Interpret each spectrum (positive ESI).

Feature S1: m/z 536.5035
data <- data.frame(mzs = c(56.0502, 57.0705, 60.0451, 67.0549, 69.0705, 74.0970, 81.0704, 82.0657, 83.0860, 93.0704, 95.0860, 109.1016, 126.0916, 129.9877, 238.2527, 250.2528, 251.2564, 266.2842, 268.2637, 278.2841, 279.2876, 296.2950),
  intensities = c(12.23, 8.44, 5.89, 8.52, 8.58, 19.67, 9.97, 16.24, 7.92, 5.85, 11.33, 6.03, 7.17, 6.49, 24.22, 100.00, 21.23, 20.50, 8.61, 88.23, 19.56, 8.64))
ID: The ion is C34H66NO3+. Class: Sphingolipids. Estimated probability 0.99. It comes off at 746 s.
Assigned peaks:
m/z 296.2950 C19H38NO+
m/z 278.2841 C19H36N+
m/z 268.2637 C17H34NO+
m/z 266.2842 C18H36N+
m/z 250.2528 C17H32N+
m/z 238.2527 C16H32N+
m/z 126.0916 C7H12NO+
m/z 109.1016 C8H13+
m/z 95.0860 C7H11+
m/z 93.0704 C7H9+
m/z 83.0860 C6H11+
m/z 82.0657 C5H8N+
m/z 81.0704 C6H9+
m/z 74.0970 C4H12N+
m/z 69.0705 C5H9+
m/z 67.0549 C5H7+
m/z 60.0451 C2H6NO+
m/z 57.0705 C4H9+
m/z 56.0502 C3H6N+

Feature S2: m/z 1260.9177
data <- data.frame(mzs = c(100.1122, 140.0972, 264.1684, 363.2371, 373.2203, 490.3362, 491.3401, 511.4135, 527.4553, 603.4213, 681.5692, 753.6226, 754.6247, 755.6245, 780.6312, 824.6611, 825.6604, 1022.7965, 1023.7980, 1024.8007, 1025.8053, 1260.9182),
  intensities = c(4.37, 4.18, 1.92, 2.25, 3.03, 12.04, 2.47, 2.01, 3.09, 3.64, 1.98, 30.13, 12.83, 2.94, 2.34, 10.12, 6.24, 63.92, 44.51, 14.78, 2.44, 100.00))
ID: Unknown. It comes off at 751 s.

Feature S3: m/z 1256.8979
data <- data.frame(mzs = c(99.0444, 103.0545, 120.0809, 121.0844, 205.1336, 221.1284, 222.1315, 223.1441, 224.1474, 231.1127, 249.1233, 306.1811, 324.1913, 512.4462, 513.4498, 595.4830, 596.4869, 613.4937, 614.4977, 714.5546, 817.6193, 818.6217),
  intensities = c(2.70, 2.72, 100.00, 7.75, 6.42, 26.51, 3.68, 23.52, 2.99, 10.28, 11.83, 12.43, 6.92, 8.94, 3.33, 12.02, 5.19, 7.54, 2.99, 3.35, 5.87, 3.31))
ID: Unknown. It comes off at 772 s.

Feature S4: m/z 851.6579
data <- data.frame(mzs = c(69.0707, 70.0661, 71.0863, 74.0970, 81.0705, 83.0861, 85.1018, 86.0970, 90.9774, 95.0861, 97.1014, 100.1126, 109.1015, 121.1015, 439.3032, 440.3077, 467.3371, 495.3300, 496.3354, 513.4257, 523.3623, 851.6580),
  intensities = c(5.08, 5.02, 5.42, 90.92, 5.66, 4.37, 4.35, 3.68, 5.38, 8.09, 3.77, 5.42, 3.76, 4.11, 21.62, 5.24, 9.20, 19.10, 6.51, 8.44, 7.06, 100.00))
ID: No annotation. It comes off at 799 s.

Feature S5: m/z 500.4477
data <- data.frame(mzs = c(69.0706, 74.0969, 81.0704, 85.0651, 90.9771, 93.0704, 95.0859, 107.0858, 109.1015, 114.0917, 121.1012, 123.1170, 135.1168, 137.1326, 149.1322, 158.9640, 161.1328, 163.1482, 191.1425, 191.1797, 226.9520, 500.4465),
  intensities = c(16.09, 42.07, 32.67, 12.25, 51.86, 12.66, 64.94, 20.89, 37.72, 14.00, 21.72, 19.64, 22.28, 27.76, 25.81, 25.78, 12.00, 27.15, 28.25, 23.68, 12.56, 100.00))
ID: The ion is C33H58NO2+. Estimated probability 0.99. It comes off at 804 s.
Assigned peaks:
m/z 500.4465 C33H58NO2+ precursor
m/z 191.1797 C14H23+
m/z 191.1425 C13H19O+
m/z 163.1482 C12H19+
m/z 161.1328 C12H17+
m/z 149.1322 C11H17+
m/z 137.1326 C10H17+
m/z 114.0917 C6H12NO+
m/z 109.1015 C8H13+
m/z 107.0858 C8H11+
m/z 95.0859 C7H11+
m/z 93.0704 C7H9+
m/z 85.0651 C5H9O+
m/z 81.0704 C6H9+
m/z 74.0969 C4H12N+
m/z 69.0706 C5H9+

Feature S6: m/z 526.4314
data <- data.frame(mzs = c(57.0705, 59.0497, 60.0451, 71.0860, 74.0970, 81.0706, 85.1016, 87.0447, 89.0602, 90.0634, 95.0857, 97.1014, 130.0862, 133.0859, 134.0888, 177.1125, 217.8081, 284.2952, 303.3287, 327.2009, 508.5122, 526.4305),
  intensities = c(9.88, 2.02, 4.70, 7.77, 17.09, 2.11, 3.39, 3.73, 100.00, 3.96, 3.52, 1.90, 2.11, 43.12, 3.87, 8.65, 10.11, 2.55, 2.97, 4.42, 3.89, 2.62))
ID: Ion C27H60NO8+, likely [M+NH4]+ of C27H56O8; structure open. Class: Organooxygen compounds. Estimated probability 0.92. It comes off at 806 s.
Assigned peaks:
m/z 526.4305 C27H60NO8+ precursor
m/z 327.2009 C14H31O8+
m/z 71.0860 C5H11+
m/z 57.0705 C4H9+
Possible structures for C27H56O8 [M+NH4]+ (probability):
CCCCCCCCCCCCCOCCOCCOCCOCCOCCOCCOCCO, p=0.19
CCCCCCCCCCCC(C)OCCOCCOCCOCCOCCOCCOCCO (in silico), p=0.10
something else, p=0.71

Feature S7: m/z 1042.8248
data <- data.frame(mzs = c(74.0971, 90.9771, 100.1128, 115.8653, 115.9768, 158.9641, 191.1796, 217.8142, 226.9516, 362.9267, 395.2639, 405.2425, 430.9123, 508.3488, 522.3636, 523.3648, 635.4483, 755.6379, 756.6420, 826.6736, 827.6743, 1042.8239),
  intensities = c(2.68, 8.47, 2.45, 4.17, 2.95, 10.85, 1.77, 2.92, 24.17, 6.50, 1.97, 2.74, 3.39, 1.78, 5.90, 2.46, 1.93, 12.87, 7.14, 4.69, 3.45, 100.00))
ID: Unassigned. It comes off at 811 s.

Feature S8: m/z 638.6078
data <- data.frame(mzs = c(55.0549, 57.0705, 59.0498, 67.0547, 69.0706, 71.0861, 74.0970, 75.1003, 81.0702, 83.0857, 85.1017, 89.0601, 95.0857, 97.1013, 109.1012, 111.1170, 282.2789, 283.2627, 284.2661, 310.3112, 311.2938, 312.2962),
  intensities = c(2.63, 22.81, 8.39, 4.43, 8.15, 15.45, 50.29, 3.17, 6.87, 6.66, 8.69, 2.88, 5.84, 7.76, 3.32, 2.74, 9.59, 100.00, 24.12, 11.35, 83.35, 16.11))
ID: The ion is C40H80NO4+. Estimated probability 0.95. It comes off at 812 s.
Assigned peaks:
m/z 310.3112 C20H40NO+
m/z 283.2627 C18H35O2+
m/z 282.2789 C18H36NO+
m/z 97.1013 C7H13+
m/z 95.0857 C7H11+
m/z 85.1017 C6H13+
m/z 83.0857 C6H11+
m/z 81.0702 C6H9+
m/z 71.0861 C5H11+
m/z 69.0706 C5H9+
m/z 67.0547 C5H7+
m/z 59.0498 C3H7O+
m/z 57.0705 C4H9+

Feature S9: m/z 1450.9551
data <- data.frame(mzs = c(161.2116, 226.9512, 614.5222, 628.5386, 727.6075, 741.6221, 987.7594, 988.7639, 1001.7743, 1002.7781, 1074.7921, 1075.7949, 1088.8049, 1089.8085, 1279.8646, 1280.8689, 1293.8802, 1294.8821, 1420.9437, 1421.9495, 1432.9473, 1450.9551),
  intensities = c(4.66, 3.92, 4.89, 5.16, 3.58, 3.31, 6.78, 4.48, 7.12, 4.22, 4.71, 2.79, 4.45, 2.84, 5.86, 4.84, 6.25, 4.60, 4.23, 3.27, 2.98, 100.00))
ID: Unknown. It comes off at 814 s.

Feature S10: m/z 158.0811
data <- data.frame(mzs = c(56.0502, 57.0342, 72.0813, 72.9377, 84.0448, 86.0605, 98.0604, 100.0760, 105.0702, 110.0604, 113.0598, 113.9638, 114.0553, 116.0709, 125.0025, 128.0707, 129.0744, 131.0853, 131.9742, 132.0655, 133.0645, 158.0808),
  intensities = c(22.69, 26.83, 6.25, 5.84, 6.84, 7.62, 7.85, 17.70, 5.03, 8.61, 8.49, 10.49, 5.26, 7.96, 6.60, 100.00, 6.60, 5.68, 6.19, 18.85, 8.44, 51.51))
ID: The ion is C7H12NO3+. Estimated probability 0.97. It comes off at 862 s.
Assigned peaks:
m/z 158.0808 C7H12NO3+ precursor
m/z 132.0655 C5H10NO3+ (loss of C2H2)
m/z 128.0707 C6H10NO2+ (loss of CH2O)
m/z 116.0709 C5H10NO2+ (loss of C2H2O)
m/z 114.0553 C5H8NO2+ (loss of C2H4O)
m/z 113.0598 C6H9O2+ (loss of CH3NO)
m/z 110.0604 C6H8NO+ (loss of CH4O2)
m/z 100.0760 C5H10NO+ (loss of C2H2O2)
m/z 98.0604 C5H8NO+ (loss of C2H4O2)
m/z 86.0605 C4H8NO+ (loss of C3H4O2)
m/z 84.0448 C4H6NO+ (loss of C3H6O2)
m/z 72.0813 C4H10N+ (loss of C3H2O3)
m/z 57.0342 C3H5O+
m/z 56.0502 C3H6N+

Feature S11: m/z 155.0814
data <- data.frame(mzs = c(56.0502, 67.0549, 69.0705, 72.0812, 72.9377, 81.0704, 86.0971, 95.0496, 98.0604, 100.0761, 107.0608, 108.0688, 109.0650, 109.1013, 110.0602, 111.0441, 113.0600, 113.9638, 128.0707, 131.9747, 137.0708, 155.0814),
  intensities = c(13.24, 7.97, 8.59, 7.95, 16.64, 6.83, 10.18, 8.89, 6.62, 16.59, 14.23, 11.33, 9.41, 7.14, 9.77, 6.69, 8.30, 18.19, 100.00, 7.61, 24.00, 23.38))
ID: The ion is C7H11N2O2+. Estimated probability 0.99. It comes off at 863 s.
Assigned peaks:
m/z 155.0814 C7H11N2O2+ precursor
m/z 137.0708 C7H9N2O+ (loss of H2O)
m/z 128.0707 C6H10NO2+ (loss of HCN)
m/z 113.0600 C6H9O2+ (loss of CH2N2)
m/z 111.0441 C6H7O2+ (loss of CH4N2)
m/z 110.0602 C6H8NO+ (loss of CH3NO)
m/z 108.0688 C6H8N2+•
m/z 107.0608 C6H7N2+ (loss of CH4O2)
m/z 100.0761 C5H10NO+ (loss of C2HNO)
m/z 98.0604 C5H8NO+ (loss of C2H3NO)
m/z 95.0496 C6H7O+ (loss of CH4N2O)
m/z 81.0704 C6H9+ (loss of CH2N2O2)
m/z 72.0812 C4H10N+ (loss of C3HNO2)
m/z 69.0705 C5H9+ (loss of C2H2N2O2)
m/z 67.0549 C5H7+ (loss of C2H4N2O2)
m/z 56.0502 C3H6N+ (loss of C4H5NO2)

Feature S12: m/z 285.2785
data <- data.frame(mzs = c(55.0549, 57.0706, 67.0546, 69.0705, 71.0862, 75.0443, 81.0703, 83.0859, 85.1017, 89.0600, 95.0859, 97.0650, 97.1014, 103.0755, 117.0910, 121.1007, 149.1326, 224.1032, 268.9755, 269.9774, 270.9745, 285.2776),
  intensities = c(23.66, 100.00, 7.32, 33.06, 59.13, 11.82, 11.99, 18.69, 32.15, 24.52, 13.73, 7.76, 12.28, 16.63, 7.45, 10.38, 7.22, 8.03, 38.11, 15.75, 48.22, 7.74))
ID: Ion C18H37O2+, likely [M+H]+ of C18H36O2; structure open. Estimated probability 0.97. It comes off at 870 s.
Assigned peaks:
m/z 285.2776 C18H37O2+ precursor
m/z 149.1326 C11H17+
m/z 117.0910 C6H13O2+
m/z 103.0755 C5H11O2+
m/z 97.1014 C7H13+
m/z 97.0650 C6H9O+
m/z 95.0859 C7H11+
m/z 85.1017 C6H13+
m/z 83.0859 C6H11+
m/z 81.0703 C6H9+
m/z 75.0443 C3H7O2+
m/z 71.0862 C5H11+
m/z 69.0705 C5H9+
m/z 67.0546 C5H7+
m/z 57.0706 C4H9+
m/z 55.0549 C4H7+

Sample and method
Source given for the study: environmental samples
MS platform: Q Exactive HF
Preparation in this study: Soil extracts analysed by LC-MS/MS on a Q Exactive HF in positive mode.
Method: positive mode LC-MS/MS, Q Exactive HF
Setting: forest
Material: forest soil
Data set: Tuebingen Forest Soil Meta-Metabolome
MassIVE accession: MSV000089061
